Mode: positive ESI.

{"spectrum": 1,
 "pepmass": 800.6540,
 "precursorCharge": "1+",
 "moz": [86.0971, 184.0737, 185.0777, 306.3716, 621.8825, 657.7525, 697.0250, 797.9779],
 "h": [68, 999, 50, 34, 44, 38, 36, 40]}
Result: Lipid: PC O-38:2 (C46H90NO7P, [M+H]+). It comes off at 2313 s. CE 30.
Peak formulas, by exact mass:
- 184.0737 = C5H15NO4P+
- 86.0971 = C5H12N+

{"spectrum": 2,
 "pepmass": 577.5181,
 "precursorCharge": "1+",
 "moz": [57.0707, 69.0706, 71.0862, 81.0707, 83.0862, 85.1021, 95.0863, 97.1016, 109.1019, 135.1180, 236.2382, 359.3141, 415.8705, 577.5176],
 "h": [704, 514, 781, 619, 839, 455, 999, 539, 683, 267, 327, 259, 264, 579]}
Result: Ion formula probably C37H69O4+. It comes off at 2321 s. CE 30.
Peak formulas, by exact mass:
- 577.5176 = precursor
- 135.1180 = C10H15+
- 109.1019 = C8H13+
- 97.1016 = C7H13+
- 95.0863 = C7H11+
- 85.1021 = C6H13+
- 83.0862 = C6H11+
- 81.0707 = C6H9+
- 71.0862 = C5H11+
- 69.0706 = C5H9+
- 57.0707 = C4H9+

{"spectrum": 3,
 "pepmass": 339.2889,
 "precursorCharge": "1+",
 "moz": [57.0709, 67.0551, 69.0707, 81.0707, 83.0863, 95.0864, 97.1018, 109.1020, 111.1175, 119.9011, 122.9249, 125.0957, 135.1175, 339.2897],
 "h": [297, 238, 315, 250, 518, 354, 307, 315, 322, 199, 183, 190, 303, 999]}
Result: Composition C21H39O3+; not identified further. May be an in-source fragment. It comes off at 2323 s. CE 30.
Peak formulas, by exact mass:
- 339.2897 = precursor
- 135.1175 = C10H15+
- 125.0957 = C8H13O+
- 111.1175 = C8H15+
- 109.1020 = C8H13+
- 97.1018 = C7H13+
- 95.0864 = C7H11+
- 83.0863 = C6H11+
- 81.0707 = C6H9+
- 69.0707 = C5H9+
- 67.0551 = C5H7+
- 57.0709 = C4H9+

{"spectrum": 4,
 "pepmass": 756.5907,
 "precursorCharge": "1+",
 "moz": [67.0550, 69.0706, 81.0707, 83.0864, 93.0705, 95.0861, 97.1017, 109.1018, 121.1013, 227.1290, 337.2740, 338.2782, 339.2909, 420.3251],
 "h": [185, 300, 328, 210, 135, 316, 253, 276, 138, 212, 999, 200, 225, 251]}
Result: Composition C43H83NO7P+; not identified further. Class: Glycerophospholipids. It comes off at 2327 s. CE 30.
Peak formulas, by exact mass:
- 420.3251 = C22H47NO4P+
- 339.2909 = C21H39O3+
- 337.2740 = C21H37O3+
- 227.1290 = C12H19O4+
- 121.1013 = C9H13+
- 109.1018 = C8H13+
- 97.1017 = C7H13+
- 95.0861 = C7H11+
- 93.0705 = C7H9+
- 83.0864 = C6H11+
- 81.0707 = C6H9+
- 69.0706 = C5H9+
- 67.0550 = C5H7+

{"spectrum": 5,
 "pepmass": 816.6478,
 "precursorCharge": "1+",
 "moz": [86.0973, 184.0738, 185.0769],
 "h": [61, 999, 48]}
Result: PC 38:1, C46H90NO8P, [M+H]+; phosphatidylcholine by its class-specific fragments. Sum composition; the individual chains are not resolved. It comes off at 2330 s. CE 30.
Peak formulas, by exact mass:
- 184.0738 = C5H15NO4P+
- 86.0973 = C5H12N+

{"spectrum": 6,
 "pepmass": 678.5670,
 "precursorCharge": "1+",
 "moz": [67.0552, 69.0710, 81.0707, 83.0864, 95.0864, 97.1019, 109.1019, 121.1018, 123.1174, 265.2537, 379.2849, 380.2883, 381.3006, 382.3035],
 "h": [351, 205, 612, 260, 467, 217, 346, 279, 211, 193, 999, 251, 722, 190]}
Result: Ion formula probably C41H76NO6+. It comes off at 2336 s. CE 30.
Peak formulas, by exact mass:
- 381.3006 = C23H41O4+
- 379.2849 = C23H39O4+
- 265.2537 = C18H33O+
- 123.1174 = C9H15+
- 121.1018 = C9H13+
- 109.1019 = C8H13+
- 97.1019 = C7H13+
- 95.0864 = C7H11+
- 83.0864 = C6H11+
- 81.0707 = C6H9+
- 69.0710 = C5H9+
- 67.0552 = C5H7+

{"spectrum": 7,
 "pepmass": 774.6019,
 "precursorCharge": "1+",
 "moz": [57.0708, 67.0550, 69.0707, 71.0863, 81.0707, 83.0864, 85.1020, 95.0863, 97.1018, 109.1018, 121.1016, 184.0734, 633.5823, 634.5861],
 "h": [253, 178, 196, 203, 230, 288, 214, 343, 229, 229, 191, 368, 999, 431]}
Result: Composition C43H85NO8P+; not identified further. Class: Glycerophospholipids. It comes off at 2339 s. CE 30.
Peak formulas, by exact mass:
- 633.5823 = C41H77O4+
- 184.0734 = C5H15NO4P+
- 121.1016 = C9H13+
- 109.1018 = C8H13+
- 97.1018 = C7H13+
- 95.0863 = C7H11+
- 85.1020 = C6H13+
- 83.0864 = C6H11+
- 81.0707 = C6H9+
- 71.0863 = C5H11+
- 69.0707 = C5H9+
- 67.0550 = C5H7+
- 57.0708 = C4H9+

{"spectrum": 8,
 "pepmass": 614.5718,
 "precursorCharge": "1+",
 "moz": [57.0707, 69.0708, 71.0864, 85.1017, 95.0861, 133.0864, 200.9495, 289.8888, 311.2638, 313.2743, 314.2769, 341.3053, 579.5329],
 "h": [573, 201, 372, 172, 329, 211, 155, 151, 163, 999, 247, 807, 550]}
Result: DG 16:0_18:0, C37H72O5, [M+NH4]+; diacylglycerol by its class-specific fragments. It comes off at 2416 s. CE 30.
Peak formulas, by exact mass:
- 341.3053 = C21H41O3+
- 313.2743 = C19H37O3+
- 95.0861 = C7H11+
- 85.1017 = C6H13+
- 71.0864 = C5H11+
- 69.0708 = C5H9+
- 57.0707 = C4H9+

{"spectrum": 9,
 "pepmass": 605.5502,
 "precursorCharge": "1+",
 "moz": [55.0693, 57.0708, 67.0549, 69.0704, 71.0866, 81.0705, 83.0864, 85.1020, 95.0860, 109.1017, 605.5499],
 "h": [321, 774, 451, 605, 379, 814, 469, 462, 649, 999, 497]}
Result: Composition C39H73O4+; not identified further. Class: Glycerolipids. It comes off at 2427 s. CE 30.
Peak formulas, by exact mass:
- 605.5499 = precursor
- 109.1017 = C8H13+
- 95.0860 = C7H11+
- 85.1020 = C6H13+
- 83.0864 = C6H11+
- 81.0705 = C6H9+
- 71.0866 = C5H11+
- 69.0704 = C5H9+
- 67.0549 = C5H7+
- 57.0708 = C4H9+

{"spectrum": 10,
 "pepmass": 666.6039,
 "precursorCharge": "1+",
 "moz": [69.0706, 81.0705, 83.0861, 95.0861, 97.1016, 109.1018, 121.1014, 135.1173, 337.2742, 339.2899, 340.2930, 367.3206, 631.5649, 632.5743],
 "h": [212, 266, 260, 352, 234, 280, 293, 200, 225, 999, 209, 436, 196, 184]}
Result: Level 3: DG 18:1_20:1 | C41H76O5 | [M+NH4]+. It comes off at 2451 s. CE 30.
Peak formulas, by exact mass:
- 632.5743 = C41H76O4+•
- 367.3206 = C23H43O3+
- 339.2899 = C21H39O3+
- 337.2742 = C21H37O3+
- 135.1173 = C10H15+
- 121.1014 = C9H13+
- 109.1018 = C8H13+
- 97.1016 = C7H13+
- 95.0861 = C7H11+
- 83.0861 = C6H11+
- 81.0705 = C6H9+
- 69.0706 = C5H9+

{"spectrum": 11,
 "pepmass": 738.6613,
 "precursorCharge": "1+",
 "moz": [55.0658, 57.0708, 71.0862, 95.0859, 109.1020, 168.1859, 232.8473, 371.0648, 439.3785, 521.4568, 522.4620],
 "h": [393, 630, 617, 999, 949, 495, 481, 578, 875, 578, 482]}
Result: [M+NH4]+ of TG 42:1, C45H84O6 (rule-based lipid annotation). It comes off at 2622 s. CE 30.
Peak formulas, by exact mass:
- 521.4568 = C33H61O4+
- 439.3785 = C27H51O4+
- 109.1020 = C8H13+
- 95.0859 = C7H11+
- 71.0862 = C5H11+
- 57.0708 = C4H9+

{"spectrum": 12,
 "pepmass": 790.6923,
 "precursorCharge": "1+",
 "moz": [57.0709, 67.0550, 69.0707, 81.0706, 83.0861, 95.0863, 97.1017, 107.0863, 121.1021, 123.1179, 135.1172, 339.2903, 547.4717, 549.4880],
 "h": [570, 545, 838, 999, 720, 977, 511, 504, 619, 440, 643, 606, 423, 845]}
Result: Composition C49H92NO6+; not identified further. Class: Glycerolipids. It comes off at 2666 s. CE 30.
Peak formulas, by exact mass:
- 549.4880 = C35H65O4+
- 339.2903 = C21H39O3+
- 135.1172 = C10H15+
- 123.1179 = C9H15+
- 121.1021 = C9H13+
- 107.0863 = C8H11+
- 97.1017 = C7H13+
- 95.0863 = C7H11+
- 83.0861 = C6H11+
- 81.0706 = C6H9+
- 69.0707 = C5H9+
- 67.0550 = C5H7+
- 57.0709 = C4H9+

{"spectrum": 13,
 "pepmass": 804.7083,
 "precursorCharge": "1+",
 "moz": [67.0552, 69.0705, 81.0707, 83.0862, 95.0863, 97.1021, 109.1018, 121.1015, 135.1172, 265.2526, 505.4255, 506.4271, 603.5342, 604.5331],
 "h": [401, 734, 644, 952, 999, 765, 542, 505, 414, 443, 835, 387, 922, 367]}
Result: Composition C50H94NO6+; not identified further. It comes off at 2692 s. CE 30.
Peak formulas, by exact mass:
- 604.5331 = C38H70NO4+
- 505.4255 = C32H57O4+
- 265.2526 = C18H33O+
- 135.1172 = C10H15+
- 121.1015 = C9H13+
- 109.1018 = C8H13+
- 97.1021 = C7H13+
- 95.0863 = C7H11+
- 83.0862 = C6H11+
- 81.0707 = C6H9+
- 69.0705 = C5H9+
- 67.0552 = C5H7+

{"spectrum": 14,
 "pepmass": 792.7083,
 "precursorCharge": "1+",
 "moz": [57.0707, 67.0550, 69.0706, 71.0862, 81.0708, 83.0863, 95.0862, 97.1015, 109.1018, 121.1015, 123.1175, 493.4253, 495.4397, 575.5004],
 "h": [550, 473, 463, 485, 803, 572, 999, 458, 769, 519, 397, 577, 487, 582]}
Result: Ion formula probably C49H94NO6+. It comes off at 2705 s. CE 30.
Peak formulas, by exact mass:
- 493.4253 = C31H57O4+
- 123.1175 = C9H15+
- 121.1015 = C9H13+
- 109.1018 = C8H13+
- 97.1015 = C7H13+
- 95.0862 = C7H11+
- 83.0863 = C6H11+
- 81.0708 = C6H9+
- 71.0862 = C5H11+
- 69.0706 = C5H9+
- 67.0550 = C5H7+
- 57.0707 = C4H9+

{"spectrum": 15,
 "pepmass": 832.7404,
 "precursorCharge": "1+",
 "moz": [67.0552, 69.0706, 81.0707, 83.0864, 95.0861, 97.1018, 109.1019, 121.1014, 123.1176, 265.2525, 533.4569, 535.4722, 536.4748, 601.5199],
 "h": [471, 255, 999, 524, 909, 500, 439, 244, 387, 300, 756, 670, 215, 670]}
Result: [M+NH4]+ of TG 49:3, C52H94O6 (rule-based lipid annotation). It comes off at 2727 s. CE 30.
Peak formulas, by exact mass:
- 601.5199 = C39H69O4+
- 535.4722 = C34H63O4+
- 533.4569 = C34H61O4+
- 265.2525 = C18H33O+
- 123.1176 = C9H15+
- 121.1014 = C9H13+
- 109.1019 = C8H13+
- 97.1018 = C7H13+
- 95.0861 = C7H11+
- 83.0864 = C6H11+
- 81.0707 = C6H9+
- 69.0706 = C5H9+
- 67.0552 = C5H7+

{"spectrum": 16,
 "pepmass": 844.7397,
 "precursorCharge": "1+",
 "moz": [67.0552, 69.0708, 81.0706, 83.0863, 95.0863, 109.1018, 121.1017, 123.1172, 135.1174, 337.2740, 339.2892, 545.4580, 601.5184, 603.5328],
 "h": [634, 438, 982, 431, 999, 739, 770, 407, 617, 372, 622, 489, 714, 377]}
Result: triacylglycerol; TG 50:4; C53H94O6; [M+NH4]+. It comes off at 2732 s. CE 30.
Peak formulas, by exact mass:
- 545.4580 = C35H61O4+
- 337.2740 = C21H37O3+
- 135.1174 = C10H15+
- 123.1172 = C9H15+
- 121.1017 = C9H13+
- 109.1018 = C8H13+
- 95.0863 = C7H11+
- 83.0863 = C6H11+
- 81.0706 = C6H9+
- 69.0708 = C5H9+
- 67.0552 = C5H7+

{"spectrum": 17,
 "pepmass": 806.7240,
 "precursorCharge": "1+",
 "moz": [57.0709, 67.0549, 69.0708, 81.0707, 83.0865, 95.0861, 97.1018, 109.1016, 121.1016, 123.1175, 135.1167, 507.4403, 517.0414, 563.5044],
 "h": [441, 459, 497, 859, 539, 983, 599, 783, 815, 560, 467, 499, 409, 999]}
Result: Composition C50H96NO6+; not identified further. Class: Glycerolipids. It comes off at 2734 s. CE 30.
Peak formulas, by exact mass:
- 563.5044 = C36H67O4+
- 135.1167 = C10H15+
- 123.1175 = C9H15+
- 121.1016 = C9H13+
- 109.1016 = C8H13+
- 97.1018 = C7H13+
- 95.0861 = C7H11+
- 83.0865 = C6H11+
- 81.0707 = C6H9+
- 69.0708 = C5H9+
- 67.0549 = C5H7+
- 57.0709 = C4H9+

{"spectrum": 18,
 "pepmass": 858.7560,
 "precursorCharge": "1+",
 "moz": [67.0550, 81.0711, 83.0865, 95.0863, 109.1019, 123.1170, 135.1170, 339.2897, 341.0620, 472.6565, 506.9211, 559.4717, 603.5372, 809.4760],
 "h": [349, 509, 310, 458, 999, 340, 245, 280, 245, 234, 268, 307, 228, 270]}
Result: Lipid: TG 51:4 (C54H96O6, [M+NH4]+). It comes off at 2742 s. CE 30.
Peak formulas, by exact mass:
- 603.5372 = C39H71O4+
- 339.2897 = C21H39O3+
- 135.1170 = C10H15+
- 123.1170 = C9H15+
- 109.1019 = C8H13+
- 95.0863 = C7H11+
- 83.0865 = C6H11+
- 81.0711 = C6H9+
- 67.0550 = C5H7+

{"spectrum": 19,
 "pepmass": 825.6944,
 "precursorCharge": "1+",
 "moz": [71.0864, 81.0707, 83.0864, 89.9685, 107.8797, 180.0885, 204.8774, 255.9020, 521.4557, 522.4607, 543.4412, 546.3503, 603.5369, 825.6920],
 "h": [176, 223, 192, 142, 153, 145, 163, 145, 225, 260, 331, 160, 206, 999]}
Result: Ion formula probably C51H94NaO6+. It comes off at 2758 s. CE 30.
Peak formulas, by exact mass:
- 825.6920 = precursor
- 603.5369 = C39H71O4+
- 521.4557 = C31H62NaO4+
- 83.0864 = C6H11+
- 81.0707 = C6H9+
- 71.0864 = C5H11+

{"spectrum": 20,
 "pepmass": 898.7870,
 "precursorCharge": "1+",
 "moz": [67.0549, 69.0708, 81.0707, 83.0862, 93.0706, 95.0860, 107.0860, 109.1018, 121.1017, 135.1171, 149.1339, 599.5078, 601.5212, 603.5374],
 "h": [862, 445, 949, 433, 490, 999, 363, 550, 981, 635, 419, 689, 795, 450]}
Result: Composition C57H104NO6+; not identified further. Class: Glycerolipids. It comes off at 2797 s. CE 30.
Peak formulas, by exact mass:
- 603.5374 = C39H71O4+
- 601.5212 = C39H69O4+
- 149.1339 = C11H17+
- 135.1171 = C10H15+
- 121.1017 = C9H13+
- 109.1018 = C8H13+
- 107.0860 = C8H11+
- 95.0860 = C7H11+
- 93.0706 = C7H9+
- 83.0862 = C6H11+
- 81.0707 = C6H9+
- 69.0708 = C5H9+
- 67.0549 = C5H7+

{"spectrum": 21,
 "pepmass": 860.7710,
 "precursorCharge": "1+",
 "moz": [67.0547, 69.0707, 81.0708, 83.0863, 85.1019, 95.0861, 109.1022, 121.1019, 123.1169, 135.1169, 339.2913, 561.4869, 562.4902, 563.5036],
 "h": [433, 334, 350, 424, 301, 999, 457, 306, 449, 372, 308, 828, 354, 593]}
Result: triacylglycerol; TG 51:3; C54H98O6; [M+NH4]+. It comes off at 2798 s. CE 30.
Peak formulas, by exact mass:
- 563.5036 = C36H67O4+
- 135.1169 = C10H15+
- 123.1169 = C9H15+
- 121.1019 = C9H13+
- 109.1022 = C8H13+
- 95.0861 = C7H11+
- 85.1019 = C6H13+
- 83.0863 = C6H11+
- 81.0708 = C6H9+
- 69.0707 = C5H9+
- 67.0547 = C5H7+

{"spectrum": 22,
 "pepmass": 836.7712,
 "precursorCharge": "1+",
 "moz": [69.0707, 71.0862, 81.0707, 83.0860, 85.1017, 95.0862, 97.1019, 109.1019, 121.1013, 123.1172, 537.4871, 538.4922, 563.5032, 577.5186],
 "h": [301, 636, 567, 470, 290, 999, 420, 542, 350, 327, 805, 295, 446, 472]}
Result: triacylglycerol; TG 49:1; C52H98O6; [M+NH4]+. It comes off at 2836 s. CE 30.
Peak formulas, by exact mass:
- 123.1172 = C9H15+
- 121.1013 = C9H13+
- 109.1019 = C8H13+
- 97.1019 = C7H13+
- 95.0862 = C7H11+
- 85.1017 = C6H13+
- 83.0860 = C6H11+
- 81.0707 = C6H9+
- 71.0862 = C5H11+
- 69.0707 = C5H9+

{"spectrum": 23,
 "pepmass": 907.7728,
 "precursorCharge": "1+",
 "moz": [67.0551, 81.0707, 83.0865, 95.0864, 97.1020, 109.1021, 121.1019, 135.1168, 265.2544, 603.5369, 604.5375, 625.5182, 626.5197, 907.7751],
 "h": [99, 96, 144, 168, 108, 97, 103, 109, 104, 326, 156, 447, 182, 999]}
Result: Tentative: TG 54:3 (C57H104O6, [M+Na]+). Only the total of carbons and double bonds is known. Class: triacylglycerol. It comes off at 2872 s. CE 30.
Peak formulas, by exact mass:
- 907.7751 = precursor
- 625.5182 = C39H70NaO4+
- 603.5369 = C39H71O4+
- 135.1168 = C10H15+
- 121.1019 = C9H13+
- 109.1021 = C8H13+
- 97.1020 = C7H13+
- 95.0864 = C7H11+
- 83.0865 = C6H11+
- 81.0707 = C6H9+

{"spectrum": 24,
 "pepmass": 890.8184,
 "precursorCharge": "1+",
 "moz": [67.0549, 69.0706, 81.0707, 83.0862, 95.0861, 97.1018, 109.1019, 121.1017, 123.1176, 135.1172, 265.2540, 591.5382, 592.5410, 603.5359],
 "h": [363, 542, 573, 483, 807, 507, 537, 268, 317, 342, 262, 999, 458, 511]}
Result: Lipid: TG 53:2 (C56H104O6, [M+NH4]+). Only the total of carbons and double bonds is known. It comes off at 2880 s. CE 30.
Peak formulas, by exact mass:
- 603.5359 = C39H71O4+
- 265.2540 = C18H33O+
- 135.1172 = C10H15+
- 123.1176 = C9H15+
- 121.1017 = C9H13+
- 109.1019 = C8H13+
- 97.1018 = C7H13+
- 95.0861 = C7H11+
- 83.0862 = C6H11+
- 81.0707 = C6H9+
- 69.0706 = C5H9+
- 67.0549 = C5H7+

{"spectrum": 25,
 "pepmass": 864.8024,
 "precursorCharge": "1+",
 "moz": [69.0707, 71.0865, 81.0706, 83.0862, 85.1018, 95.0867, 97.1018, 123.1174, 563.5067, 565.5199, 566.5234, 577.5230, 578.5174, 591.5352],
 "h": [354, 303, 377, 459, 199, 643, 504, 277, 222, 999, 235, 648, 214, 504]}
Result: Composition C54H106NO6+; not identified further. It comes off at 2880 s. CE 30.
Peak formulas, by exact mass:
- 591.5352 = C38H71O4+
- 578.5174 = C36H68NO4+
- 565.5199 = C36H69O4+
- 123.1174 = C9H15+
- 97.1018 = C7H13+
- 95.0867 = C7H11+
- 85.1018 = C6H13+
- 83.0862 = C6H11+
- 81.0706 = C6H9+
- 71.0865 = C5H11+
- 69.0707 = C5H9+

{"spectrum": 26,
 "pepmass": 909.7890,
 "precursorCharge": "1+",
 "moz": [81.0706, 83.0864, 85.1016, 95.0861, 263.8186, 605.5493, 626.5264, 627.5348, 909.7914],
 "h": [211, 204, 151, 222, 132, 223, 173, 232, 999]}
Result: Ion formula probably C57H106NaO6+. It comes off at 2916 s. CE 30.
Peak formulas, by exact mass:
- 909.7914 = precursor
- 626.5264 = C39H71NaO4+•
- 605.5493 = C37H74NaO4+
- 95.0861 = C7H11+
- 85.1016 = C6H13+
- 83.0864 = C6H11+
- 81.0706 = C6H9+

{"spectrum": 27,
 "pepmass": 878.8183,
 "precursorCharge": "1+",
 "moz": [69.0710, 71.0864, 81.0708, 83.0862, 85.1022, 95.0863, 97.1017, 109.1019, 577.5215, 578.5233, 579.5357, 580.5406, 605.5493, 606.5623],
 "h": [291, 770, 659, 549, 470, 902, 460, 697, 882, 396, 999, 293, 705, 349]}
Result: triacylglycerol; TG 52:1; C55H104O6; [M+NH4]+. Only the total of carbons and double bonds is known. It comes off at 2922 s. CE 30.
Peak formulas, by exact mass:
- 579.5357 = C37H71O4+
- 577.5215 = C37H69O4+
- 109.1019 = C8H13+
- 97.1017 = C7H13+
- 95.0863 = C7H11+
- 85.1022 = C6H13+
- 83.0862 = C6H11+
- 81.0708 = C6H9+
- 71.0864 = C5H11+
- 69.0710 = C5H9+

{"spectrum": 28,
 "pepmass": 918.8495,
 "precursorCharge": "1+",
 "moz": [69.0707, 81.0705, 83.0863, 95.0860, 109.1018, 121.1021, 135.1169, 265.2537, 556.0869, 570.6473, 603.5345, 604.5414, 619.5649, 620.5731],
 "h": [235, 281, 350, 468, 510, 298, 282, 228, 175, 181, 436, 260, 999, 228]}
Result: Lipid: TG 55:2 (C58H108O6, [M+NH4]+). It comes off at 2931 s. CE 30.
Peak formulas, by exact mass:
- 603.5345 = C39H71O4+
- 265.2537 = C18H33O+
- 135.1169 = C10H15+
- 121.1021 = C9H13+
- 109.1018 = C8H13+
- 95.0860 = C7H11+
- 83.0863 = C6H11+
- 81.0705 = C6H9+
- 69.0707 = C5H9+

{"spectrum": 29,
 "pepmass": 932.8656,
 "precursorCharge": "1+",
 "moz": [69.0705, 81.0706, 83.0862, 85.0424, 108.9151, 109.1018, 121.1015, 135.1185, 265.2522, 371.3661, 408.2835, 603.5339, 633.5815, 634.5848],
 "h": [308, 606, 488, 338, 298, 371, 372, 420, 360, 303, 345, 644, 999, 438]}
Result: Level 3: TG 56:2 | C59H110O6 | [M+NH4]+. It comes off at 2963 s. CE 30.
Peak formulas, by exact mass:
- 633.5815 = C41H77O4+
- 121.1015 = C9H13+
- 109.1018 = C8H13+
- 83.0862 = C6H11+
- 81.0706 = C6H9+
- 69.0705 = C5H9+

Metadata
Study organism: Reticulitermes speratus
Mass spectrometer: Q Exactive
Sample: tissue: Worker midgut content; isolate: WMC_MT548; organism: Reticulitermes speratus
Repository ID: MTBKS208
